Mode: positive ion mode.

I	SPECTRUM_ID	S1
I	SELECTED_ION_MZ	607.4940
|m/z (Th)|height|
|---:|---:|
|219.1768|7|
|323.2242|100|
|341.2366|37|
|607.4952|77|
Unassigned. Elutes at 3.2 min.

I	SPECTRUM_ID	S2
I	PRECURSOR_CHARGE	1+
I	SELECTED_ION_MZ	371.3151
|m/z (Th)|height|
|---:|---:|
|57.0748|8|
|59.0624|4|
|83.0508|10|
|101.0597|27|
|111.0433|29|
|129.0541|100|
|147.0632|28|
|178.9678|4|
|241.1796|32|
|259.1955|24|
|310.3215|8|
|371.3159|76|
Ion formula C22H43O4+; adduct and structure open. Class: Fatty Acyls. Elutes at 3.5 min.
Fragment ions: 371.3159 = C22H43O4+ (precursor); 241.1796 = C14H25O3+ (loss of C8H18O); 129.0541 = C6H9O3+; 111.0433 = C6H7O2+; 101.0597 = C5H9O2+

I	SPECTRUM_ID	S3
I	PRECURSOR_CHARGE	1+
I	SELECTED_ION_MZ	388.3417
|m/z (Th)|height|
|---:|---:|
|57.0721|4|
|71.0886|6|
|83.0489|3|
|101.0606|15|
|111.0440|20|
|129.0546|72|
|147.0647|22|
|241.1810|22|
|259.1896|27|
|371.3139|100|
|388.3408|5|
Ion formula C22H46NO4+; adduct and structure open. Class: Fatty Acyls. Elutes at 3.5 min.
Fragment ions: 388.3408 = C22H46NO4+ (precursor); 371.3139 = C22H43O4+ (loss of NH3); 259.1896 = C14H27O4+ (loss of C8H19N); 147.0647 = C6H11O4+; 129.0546 = C6H9O3+; 111.0440 = C6H7O2+; 101.0606 = C5H9O2+

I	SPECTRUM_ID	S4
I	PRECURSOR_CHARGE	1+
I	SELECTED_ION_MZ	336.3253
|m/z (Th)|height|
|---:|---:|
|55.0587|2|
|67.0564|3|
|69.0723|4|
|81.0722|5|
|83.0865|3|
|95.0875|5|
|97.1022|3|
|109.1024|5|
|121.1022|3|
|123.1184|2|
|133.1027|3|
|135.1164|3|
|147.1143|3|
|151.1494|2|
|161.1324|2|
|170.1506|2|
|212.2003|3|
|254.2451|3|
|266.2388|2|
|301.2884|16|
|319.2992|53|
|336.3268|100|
Ion formula C22H42NO+; adduct and structure open. Elutes at 3.9 min.
Fragment ions: 336.3268 = C22H42NO+ (precursor); 319.2992 = C22H39O+ (loss of NH3); 301.2884 = C22H37+ (loss of H2O + NH3); 212.2003 = C13H26NO+ (loss of C9H16); 161.1324 = C12H17+ (loss of C10H25NO); 135.1164 = C10H15+; 121.1022 = C9H13+; 97.1022 = C7H13+; 83.0865 = C6H11+

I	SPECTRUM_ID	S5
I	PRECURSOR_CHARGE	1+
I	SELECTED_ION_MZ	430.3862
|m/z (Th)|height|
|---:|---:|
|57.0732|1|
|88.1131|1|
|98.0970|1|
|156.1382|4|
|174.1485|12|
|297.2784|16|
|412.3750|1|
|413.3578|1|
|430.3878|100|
C25H52NO4+; most likely C25H51NO4 as [M+H]+. No structure assigned. Class: Fatty Acyls. Elutes at 4.1 min.
Candidates for C25H51NO4 [M+H]+, with the chance of each: 0.17 CCCCCCCCCCCCCCCC(=O)OC(C)CN(CC(C)O)CC(C)O (in silico); 0.83 none of these
Fragment ions: 430.3878 = C25H52NO4+ (precursor); 297.2784 = C19H37O2+ (loss of C6H15NO2); 174.1485 = C9H20NO2+; 156.1382 = C9H18NO+; 98.0970 = C6H12N+; 88.1131 = C5H14N+

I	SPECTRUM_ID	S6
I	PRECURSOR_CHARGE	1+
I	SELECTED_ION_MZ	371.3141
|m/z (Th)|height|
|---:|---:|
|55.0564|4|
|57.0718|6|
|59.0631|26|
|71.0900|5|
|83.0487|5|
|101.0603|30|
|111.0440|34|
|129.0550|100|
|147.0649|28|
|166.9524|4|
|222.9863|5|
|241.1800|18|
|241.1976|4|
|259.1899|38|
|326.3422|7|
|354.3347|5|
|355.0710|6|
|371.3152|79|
C22H43O4+; most likely C22H42O4 as [M+H]+. No structure assigned. Class: Fatty Acyls. Elutes at 4.3 min.
Candidates for C22H42O4 [M+H]+, with the chance of each: 0.30 Di(2-ethylhexyl) adipate, CCCCC(CC)COC(=O)CCCCC(=O)OCC(CC)CCCC; 0.12 Dioctyl adipate, CCCCCCCCOC(=O)CCCCC(=O)OCCCCCCCC; 0.04 bis(6-methylheptyl) hexanedioate, CC(C)CCCCCOC(=O)CCCCC(=O)OCCCCCC(C)C; 0.54 none of these
Fragment ions: 371.3152 = C22H43O4+ (precursor); 259.1899 = C14H27O4+ (loss of C8H16); 241.1800 = C14H25O3+ (loss of C8H18O); 147.0649 = C6H11O4+; 129.0550 = C6H9O3+; 111.0440 = C6H7O2+; 101.0603 = C5H9O2+; 83.0487 = C5H7O+

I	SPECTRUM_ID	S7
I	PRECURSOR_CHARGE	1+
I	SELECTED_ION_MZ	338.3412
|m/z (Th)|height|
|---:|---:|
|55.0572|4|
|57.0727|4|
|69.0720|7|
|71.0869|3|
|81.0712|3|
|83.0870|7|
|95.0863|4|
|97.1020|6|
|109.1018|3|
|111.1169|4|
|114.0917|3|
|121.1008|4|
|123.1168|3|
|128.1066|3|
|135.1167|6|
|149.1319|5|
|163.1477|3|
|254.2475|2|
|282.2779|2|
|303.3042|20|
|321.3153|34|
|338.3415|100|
Ion formula C22H44NO+; adduct and structure open. Class: Fatty Acyls. Elutes at 4.5 min.
Fragment ions: 338.3415 = C22H44NO+ (precursor); 321.3153 = C22H41O+ (loss of NH3); 303.3042 = C22H39+ (loss of H2O + NH3); 282.2779 = C18H36NO+ (loss of C4H8); 254.2475 = C16H32NO+ (loss of C6H12); 163.1477 = C12H19+ (loss of C10H25NO); 149.1319 = C11H17+ (loss of C11H27NO); 135.1167 = C10H15+; 128.1066 = C7H14NO+; 123.1168 = C9H15+; 121.1008 = C9H13+; 114.0917 = C6H12NO+; 111.1169 = C8H15+; 109.1018 = C8H13+; 97.1020 = C7H13+; 95.0863 = C7H11+

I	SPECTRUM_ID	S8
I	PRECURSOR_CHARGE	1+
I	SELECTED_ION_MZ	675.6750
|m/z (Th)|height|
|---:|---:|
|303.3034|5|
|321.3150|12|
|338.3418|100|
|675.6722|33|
Ion formula C44H87N2O2+; adduct and structure open. Class: Fatty Acyls. Elutes at 4.6 min.
Fragment ions: 675.6722 = C44H87N2O2+ (precursor); 338.3418 = C22H44NO+; 321.3150 = C22H41O+; 303.3034 = C22H39+

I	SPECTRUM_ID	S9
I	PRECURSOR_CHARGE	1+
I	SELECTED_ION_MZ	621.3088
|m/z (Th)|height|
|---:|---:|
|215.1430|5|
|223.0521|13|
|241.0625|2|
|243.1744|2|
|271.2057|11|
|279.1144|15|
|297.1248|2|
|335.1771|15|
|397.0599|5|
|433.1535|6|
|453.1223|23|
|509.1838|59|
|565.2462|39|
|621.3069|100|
C33H51O7P2+; most likely C33H50O7P2 as [M+H]+. No structure assigned. Class: Benzene and substituted derivatives. Elutes at 4.7 min.
Candidates for C33H50O7P2 [M+H]+, with the chance of each: 0.30 CC(C)(C)c1ccc(OP2OCC3(CO2)COP(=O)(Oc2ccc(C(C)(C)C)cc2C(C)(C)C)OC3)c(C(C)(C)C)c1; 0.04 CC(C)(C)c1ccc(OP2(=O)OCC3(CO2)COP(=O)(c2ccc(C(C)(C)C)cc2C(C)(C)C)OC3)c(C(C)(C)C)c1 (in silico); 0.66 none of these
Fragment ions: 621.3069 = C33H51O7P2+ (precursor); 565.2462 = C29H43O7P2+ (loss of C4H8); 509.1838 = C25H35O7P2+ (loss of C8H16); 453.1223 = C21H27O7P2+ (loss of C12H24); 433.1535 = C19H31O7P2+ (loss of C14H20); 397.0599 = C17H19O7P2+; 335.1771 = C19H28O3P+; 279.1144 = C15H20O3P+; 271.2057 = C19H27O+; 223.0521 = C11H12O3P+; 215.1430 = C15H19O+

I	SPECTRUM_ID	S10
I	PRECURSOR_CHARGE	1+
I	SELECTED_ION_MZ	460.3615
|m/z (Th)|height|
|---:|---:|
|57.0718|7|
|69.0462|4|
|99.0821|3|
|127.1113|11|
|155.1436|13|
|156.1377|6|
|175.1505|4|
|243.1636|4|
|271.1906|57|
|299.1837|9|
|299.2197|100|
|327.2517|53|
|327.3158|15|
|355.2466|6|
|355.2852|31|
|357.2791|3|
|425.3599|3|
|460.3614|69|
C25H50NO6+; most likely C25H46O6 as [M+NH4]+. No structure assigned. Class: Glycerolipids. Elutes at 5.2 min.
Fragment ions: 460.3614 = C25H50NO6+ (precursor); 355.2852 = C21H39O4+ (loss of C4H11NO2); 327.2517 = C19H35O4+ (loss of C6H15NO2); 299.2197 = C17H31O4+ (loss of C8H19NO2); 271.1906 = C15H27O4+ (loss of C10H23NO2); 156.1377 = C9H18NO+; 155.1436 = C10H19O+; 127.1113 = C8H15O+

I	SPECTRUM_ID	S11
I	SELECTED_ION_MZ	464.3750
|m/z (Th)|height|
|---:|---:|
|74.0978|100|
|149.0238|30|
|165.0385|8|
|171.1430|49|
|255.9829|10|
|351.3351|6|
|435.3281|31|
Unassigned. Elutes at 5.2 min.

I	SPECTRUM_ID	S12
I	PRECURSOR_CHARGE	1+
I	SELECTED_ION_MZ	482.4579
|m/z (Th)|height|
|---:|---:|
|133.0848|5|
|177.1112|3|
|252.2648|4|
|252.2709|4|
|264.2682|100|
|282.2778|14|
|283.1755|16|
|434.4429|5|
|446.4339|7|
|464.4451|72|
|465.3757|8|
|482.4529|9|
[M+H]+ of Cer 18:1;O2/12:0, C30H59NO3 (rule-based lipid annotation). Elutes at 5.5 min.
Fragment ions: 482.4529 = C30H60NO3+ (precursor); 464.4451 = C30H58NO2+ (loss of H2O); 446.4339 = C30H56NO+ (loss of 2 H2O); 282.2778 = C18H36NO+; 264.2682 = C18H34N+

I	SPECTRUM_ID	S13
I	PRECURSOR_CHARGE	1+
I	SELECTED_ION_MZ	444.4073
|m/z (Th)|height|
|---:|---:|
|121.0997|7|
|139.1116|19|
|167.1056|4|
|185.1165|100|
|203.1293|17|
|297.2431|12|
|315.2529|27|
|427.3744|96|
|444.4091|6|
C26H54NO4+; most likely C26H50O4 as [M+NH4]+. No structure assigned. Class: Fatty Acyls. Elutes at 5.6 min.
Candidates for C26H50O4 [M+NH4]+, with the chance of each: 0.30 Dioctyl sebacate, CCCCCCCCOC(=O)CCCCCCCCC(=O)OCCCCCCCC; 0.09 bis (2ethylhexyl) sebacate, CCCCC(CC)COC(=O)CCCCCCCCC(=O)OCC(CC)CCCC; 0.07 bis(6-methylheptyl) decanedioate, CC(C)CCCCCOC(=O)CCCCCCCCC(=O)OCCCCCC(C)C; 0.54 none of these
Fragment ions: 444.4091 = C26H54NO4+ (precursor); 315.2529 = C18H35O4+ (loss of C8H19N); 185.1165 = C10H17O3+; 139.1116 = C9H15O+

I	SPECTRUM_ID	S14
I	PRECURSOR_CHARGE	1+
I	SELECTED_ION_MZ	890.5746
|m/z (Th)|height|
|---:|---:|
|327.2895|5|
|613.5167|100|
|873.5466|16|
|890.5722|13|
C46H85NO13P+; most likely C46H81O13P as [M+NH4]+. No structure assigned. Class: Glycerophospholipids. Elutes at 5.7 min.
Fragment ions: 890.5722 = C46H85NO13P+ (precursor); 873.5466 = C46H82O13P+ (loss of NH3); 613.5167 = C40H69O4+; 327.2895 = C20H39O3+

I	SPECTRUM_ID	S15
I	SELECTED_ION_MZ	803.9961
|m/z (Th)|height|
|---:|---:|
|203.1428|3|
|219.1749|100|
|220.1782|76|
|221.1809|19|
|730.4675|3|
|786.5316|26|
Not annotated. Elutes at 5.8 min.

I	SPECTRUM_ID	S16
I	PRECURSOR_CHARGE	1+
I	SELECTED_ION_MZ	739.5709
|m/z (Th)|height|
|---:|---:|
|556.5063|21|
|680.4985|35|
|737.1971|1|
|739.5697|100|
C40H81N2NaO6P+; most likely C40H81N2O6P as [M+Na]+. No structure assigned. Class: Sphingolipids. Elutes at 6.1 min.
Fragment ions: 739.5697 = C40H81N2NaO6P+ (precursor); 680.4985 = C37H72NNaO6P+ (loss of C3H9N)

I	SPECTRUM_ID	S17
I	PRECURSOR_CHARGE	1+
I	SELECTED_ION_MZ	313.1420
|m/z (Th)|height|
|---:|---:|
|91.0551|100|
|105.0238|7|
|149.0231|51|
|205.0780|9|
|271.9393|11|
Benzyl butyl phthalate, CCCCOC(=O)c1ccccc1C(=O)OCc1ccccc1 or a close isomer (C19H20O4, [M+H]+). Class: Benzene and substituted derivatives. Elutes at 6.9 min.
Candidates for C19H20O4 [M+H]+, with the chance of each: 0.90 Benzyl butyl phthalate, CCCCOC(=O)c1ccccc1C(=O)OCc1ccccc1; 0.10 none of these
Fragment ions: 149.0231 = C8H5O3+ (loss of C11H16O); 91.0551 = C7H7+

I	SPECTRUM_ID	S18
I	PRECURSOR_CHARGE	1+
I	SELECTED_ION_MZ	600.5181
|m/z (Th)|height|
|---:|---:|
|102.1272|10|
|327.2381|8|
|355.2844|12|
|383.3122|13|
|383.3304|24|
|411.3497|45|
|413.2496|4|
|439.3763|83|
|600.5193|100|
The ion is best explained as C35H70NO6+. Elutes at 6.9 min.
Fragment ions: 600.5193 = C35H70NO6+ (precursor); 439.3763 = C27H51O4+ (loss of C8H19NO2); 355.2844 = C21H39O4+; 102.1272 = C6H16N+

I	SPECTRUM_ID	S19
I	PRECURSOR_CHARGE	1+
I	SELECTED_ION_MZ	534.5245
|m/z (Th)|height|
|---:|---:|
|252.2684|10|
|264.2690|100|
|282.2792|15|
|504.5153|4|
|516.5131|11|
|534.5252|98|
Ion formula C35H68NO2+; adduct and structure open. Class: Sphingolipids. Elutes at 7.2 min.
Fragment ions: 534.5252 = C35H68NO2+ (precursor); 516.5131 = C35H66NO+ (loss of H2O); 282.2792 = C18H36NO+; 264.2690 = C18H34N+; 252.2684 = C17H34N+

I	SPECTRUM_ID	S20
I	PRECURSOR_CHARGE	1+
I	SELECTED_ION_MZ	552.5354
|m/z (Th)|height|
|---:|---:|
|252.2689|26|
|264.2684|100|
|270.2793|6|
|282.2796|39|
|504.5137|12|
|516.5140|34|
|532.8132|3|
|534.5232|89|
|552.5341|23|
[M+H]+ of Cer 18:1;O2/17:0, C35H69NO3 (rule-based lipid annotation). Elutes at 7.2 min.
Fragment ions: 552.5341 = C35H70NO3+ (precursor); 534.5232 = C35H68NO2+ (loss of H2O); 516.5140 = C35H66NO+ (loss of 2 H2O); 504.5137 = C34H66NO+ (loss of CH4O2); 282.2796 = C18H36NO+; 270.2793 = C17H36NO+; 264.2684 = C18H34N+; 252.2689 = C17H34N+

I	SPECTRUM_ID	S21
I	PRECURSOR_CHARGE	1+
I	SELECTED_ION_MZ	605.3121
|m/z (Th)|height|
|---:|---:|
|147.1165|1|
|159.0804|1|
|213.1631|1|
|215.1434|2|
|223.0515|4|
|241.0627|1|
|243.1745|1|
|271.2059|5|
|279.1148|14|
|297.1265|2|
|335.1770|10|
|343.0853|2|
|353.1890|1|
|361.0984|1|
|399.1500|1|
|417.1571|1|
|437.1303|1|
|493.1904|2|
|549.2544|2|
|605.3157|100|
Putatively Bis (2,4-di-tert-butylphenyl) pentaerythritol diphosphite (C33H50O6P2, [M+H]+): CC(C)(C)c1ccc(OP2OCC3(CO2)COP(Oc2ccc(C(C)(C)C)cc2C(C)(C)C)OC3)c(C(C)(C)C)c1. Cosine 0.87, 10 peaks. Elutes at 7.5 min.
Fragment ions: 605.3157 = C33H51O6P2+ (precursor); 335.1770 = C19H28O3P+; 279.1148 = C15H20O3P+; 271.2059 = C19H27O+; 243.1745 = C17H23O+; 223.0515 = C11H12O3P+; 215.1434 = C15H19O+; 213.1631 = C16H21+; 159.0804 = C11H11O+

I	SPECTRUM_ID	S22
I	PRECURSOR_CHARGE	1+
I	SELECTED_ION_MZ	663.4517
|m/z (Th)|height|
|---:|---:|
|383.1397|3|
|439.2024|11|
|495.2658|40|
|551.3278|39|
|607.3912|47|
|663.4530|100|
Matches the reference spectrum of Tris(2,4-di-tert-butylphenyl)phosphate. Formula C42H63O4P, ion [M+H]+, structure CC(C)(C)c1ccc(OP(=O)(Oc2ccc(C(C)(C)C)cc2C(C)(C)C)Oc2ccc(C(C)(C)C)cc2C(C)(C)C)c(C(C)(C)C)c1. Belongs to Organic phosphoric acids and derivatives. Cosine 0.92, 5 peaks. Elutes at 7.7 min.
Fragment ions: 663.4530 = C42H64O4P+ (precursor); 607.3912 = C38H56O4P+ (loss of C4H8); 551.3278 = C34H48O4P+ (loss of C8H16); 495.2658 = C30H40O4P+ (loss of C12H24); 439.2024 = C26H32O4P+; 383.1397 = C22H24O4P+

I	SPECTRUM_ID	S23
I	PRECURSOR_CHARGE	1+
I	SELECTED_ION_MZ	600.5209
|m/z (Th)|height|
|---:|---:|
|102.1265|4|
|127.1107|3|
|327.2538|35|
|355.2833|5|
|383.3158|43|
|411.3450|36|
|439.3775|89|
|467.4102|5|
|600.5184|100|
[M+NH4]+ of TG 32:0, C35H66O6 (rule-based lipid annotation). Elutes at 7.8 min.
Fragment ions: 600.5184 = C35H70NO6+ (precursor); 467.4102 = C29H55O4+ (loss of C6H15NO2); 439.3775 = C27H51O4+ (loss of C8H19NO2); 411.3450 = C25H47O4+ (loss of C10H23NO2); 383.3158 = C23H43O4+; 355.2833 = C21H39O4+; 327.2538 = C19H35O4+

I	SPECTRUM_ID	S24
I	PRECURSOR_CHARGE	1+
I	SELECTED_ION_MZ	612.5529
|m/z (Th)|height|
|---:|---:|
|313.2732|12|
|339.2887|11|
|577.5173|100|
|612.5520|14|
C37H74NO5+; most likely C37H70O5 as [M+NH4]+. No structure assigned. Class: Glycerolipids. Elutes at 8.1 min.
Fragment ions: 612.5520 = C37H74NO5+ (precursor); 577.5173 = C37H69O4+ (loss of H2O + NH3); 339.2887 = C21H39O3+; 313.2732 = C19H37O3+

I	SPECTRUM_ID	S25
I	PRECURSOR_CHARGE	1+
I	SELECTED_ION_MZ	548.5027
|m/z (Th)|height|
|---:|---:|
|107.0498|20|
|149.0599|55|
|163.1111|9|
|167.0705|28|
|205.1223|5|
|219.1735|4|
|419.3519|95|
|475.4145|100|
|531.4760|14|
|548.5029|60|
Ion formula C35H66NO3+; adduct and structure open. Class: Fatty Acyls. Elutes at 8.2 min.
Fragment ions: 548.5029 = C35H66NO3+ (precursor); 531.4760 = C35H63O3+ (loss of NH3); 475.4145 = C31H55O3+ (loss of C4H11N); 419.3519 = C27H47O3+ (loss of C8H19N); 219.1735 = C15H23O+; 205.1223 = C13H17O2+; 167.0705 = C9H11O3+; 163.1111 = C11H15O+; 149.0599 = C9H9O2+; 107.0498 = C7H7O+

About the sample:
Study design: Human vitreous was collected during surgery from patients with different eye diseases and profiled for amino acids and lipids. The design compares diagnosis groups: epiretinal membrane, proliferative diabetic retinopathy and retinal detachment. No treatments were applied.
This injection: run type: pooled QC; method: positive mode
Study: Metabolomics Workbench ST000699 - GNPS - Human vitreous amino acid & lipid analysis
Keywords: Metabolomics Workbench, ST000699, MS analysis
